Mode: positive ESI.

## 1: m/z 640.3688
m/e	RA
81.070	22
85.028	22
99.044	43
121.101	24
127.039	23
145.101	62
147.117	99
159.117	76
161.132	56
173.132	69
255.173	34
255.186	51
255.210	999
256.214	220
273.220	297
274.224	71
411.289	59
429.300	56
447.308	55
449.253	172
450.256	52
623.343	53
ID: Main product ions: 273.220 C19H29O+, 255.210 C19H27+. Ion C33H54NO11+, likely [M+NH4]+ of C33H50O11; structure open. Confidence 0.95. Elutes at 4.7 min.

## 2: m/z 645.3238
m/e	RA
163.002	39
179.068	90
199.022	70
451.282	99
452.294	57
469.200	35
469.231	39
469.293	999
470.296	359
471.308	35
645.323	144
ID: Fragment formulas: 199.022 C6H8NaO6+, 179.068 C8H12NaO3+. Ion C33H50NaO11+, likely [M+Na]+ of C33H50O11; structure open. Class: Steroids and steroid derivatives. Confidence 0.93. Elutes at 4.7 min.

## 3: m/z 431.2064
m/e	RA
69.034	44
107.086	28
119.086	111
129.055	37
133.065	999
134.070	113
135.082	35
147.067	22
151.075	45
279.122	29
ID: Peaks explained: 151.075 C9H11O2+, 133.065 C9H9O+, 119.086 C9H11+, 69.034 C4H5O+. Ion C24H31O7+, likely [M+H]+ of C24H30O7; structure open. Confidence 0.91. Elutes at 4.7 min.

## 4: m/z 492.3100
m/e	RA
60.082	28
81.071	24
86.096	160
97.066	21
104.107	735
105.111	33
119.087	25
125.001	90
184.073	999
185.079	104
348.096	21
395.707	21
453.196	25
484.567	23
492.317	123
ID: Fragments: 184.073 C5H15NO4P+, 104.107 C5H14NO+, 86.096 C5H12N+. Lipid: LPC 16:2 (C24H46NO7P, [M+H]+). The chain is known only by its carbons and double bonds. Elutes at 4.8 min.

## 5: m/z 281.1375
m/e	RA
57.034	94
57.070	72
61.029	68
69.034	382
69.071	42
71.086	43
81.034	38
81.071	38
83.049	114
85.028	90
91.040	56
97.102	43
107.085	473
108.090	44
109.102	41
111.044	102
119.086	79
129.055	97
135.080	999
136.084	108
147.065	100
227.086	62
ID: Peaks explained: 135.080 C9H11O+, 107.085 C8H11+. Composition C15H21O5+; not identified further. Confidence 1.00. Elutes at 4.8 min.
Ranked candidates for C15H22O6 [M+H-H2O]+: Cc1ccc(C2OC(CO)C(O)C(C(O)CO)O2)cc1C, p=0.27 | Cc1ccc(C2OCC(O)C(C(O)C(O)CO)O2)cc1C, p=0.09 | Cc1ccc(C2OCC(O)C(C(O)C(O)CO)O2)c(C)c1, p=0.07 | other, p=0.57

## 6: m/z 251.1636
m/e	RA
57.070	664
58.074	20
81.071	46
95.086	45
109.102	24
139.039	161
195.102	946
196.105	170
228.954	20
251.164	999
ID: Neutral losses: C4H8 (butene) to 195.102. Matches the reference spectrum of 3,5-Di-Tert-Butyl-4-Hydroxybenzoic Acid. Formula C15H22O3, ion [M+H]+, structure CC(C)(C)c1cc(C(=O)O)cc(C(C)(C)C)c1O. Elutes at 4.8 min.

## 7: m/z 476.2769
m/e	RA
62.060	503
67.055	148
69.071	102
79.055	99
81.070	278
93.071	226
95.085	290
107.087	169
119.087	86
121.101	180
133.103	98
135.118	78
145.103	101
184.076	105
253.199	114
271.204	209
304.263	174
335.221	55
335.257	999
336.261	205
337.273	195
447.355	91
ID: Assigned ions: 337.273 C21H37O3+, 335.257 C21H35O3+, 95.085 C7H11+, 93.071 C7H9+, 81.070 C6H9+, 62.060 C2H8NO+. Composition C23H43NO7P+; not identified further. Class: Glycerophospholipids. Confidence 1.00. Elutes at 4.9 min.

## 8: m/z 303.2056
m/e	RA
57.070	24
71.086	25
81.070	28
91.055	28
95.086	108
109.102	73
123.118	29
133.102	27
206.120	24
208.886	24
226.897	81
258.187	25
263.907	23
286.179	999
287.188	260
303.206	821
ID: Assigned ions: 286.179 C18H24NO2+, 95.086 C7H11+. Ion formula probably C18H27N2O2+. Confidence 0.67. Elutes at 4.9 min.

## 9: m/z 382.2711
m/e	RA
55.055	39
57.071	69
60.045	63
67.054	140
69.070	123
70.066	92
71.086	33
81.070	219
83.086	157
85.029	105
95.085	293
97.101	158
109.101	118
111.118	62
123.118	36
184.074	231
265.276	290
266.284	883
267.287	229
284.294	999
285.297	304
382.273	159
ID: Assigned ions: 284.294 C18H38NO+, 184.074 C5H15NO4P+, 97.101 C7H13+, 95.085 C7H11+, 83.086 C6H11+, 81.070 C6H9+. [M+H]+ of SPBP 18:0;O2, C18H40NO5P. Confidence 0.90. Elutes at 4.9 min.

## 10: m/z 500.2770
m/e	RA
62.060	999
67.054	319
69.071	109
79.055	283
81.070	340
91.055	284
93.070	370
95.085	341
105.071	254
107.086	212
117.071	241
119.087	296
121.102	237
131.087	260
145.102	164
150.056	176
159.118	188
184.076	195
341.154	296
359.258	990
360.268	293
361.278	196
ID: Peaks explained: 359.258 C23H35O3+, 93.070 C7H9+, 62.060 C2H8NO+. Composition C25H43NO7P+; not identified further. Class: Glycerophospholipids. Confidence 1.00. Elutes at 4.9 min.

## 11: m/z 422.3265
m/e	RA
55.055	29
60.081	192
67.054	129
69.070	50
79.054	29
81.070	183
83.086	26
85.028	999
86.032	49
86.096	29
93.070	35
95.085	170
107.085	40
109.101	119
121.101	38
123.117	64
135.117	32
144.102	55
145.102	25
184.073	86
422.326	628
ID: Assigned ions: 85.028 C4H5O2+, 81.070 C6H9+, 60.081 C3H10N+. Composition C25H44NO4+; not identified further. Confidence 1.00. Elutes at 4.9 min.

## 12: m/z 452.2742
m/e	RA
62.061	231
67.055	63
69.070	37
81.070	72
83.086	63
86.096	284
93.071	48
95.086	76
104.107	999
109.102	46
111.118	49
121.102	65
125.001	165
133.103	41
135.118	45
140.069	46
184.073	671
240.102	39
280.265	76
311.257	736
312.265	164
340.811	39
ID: Fragment formulas: 311.257 C19H35O3+, 184.073 C5H15NO4P+, 104.107 C5H14NO+, 95.086 C7H11+, 86.096 C5H12N+, 62.061 C2H8NO+. Composition C21H43NO7P+; not identified further. Confidence 1.00. Elutes at 4.9 min.

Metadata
Source: Homo sapiens
Instrument: Q Exactive
Preparation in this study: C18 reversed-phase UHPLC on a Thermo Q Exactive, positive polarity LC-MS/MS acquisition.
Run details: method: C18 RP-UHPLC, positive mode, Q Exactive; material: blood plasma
Data set: ONR HumanStudy
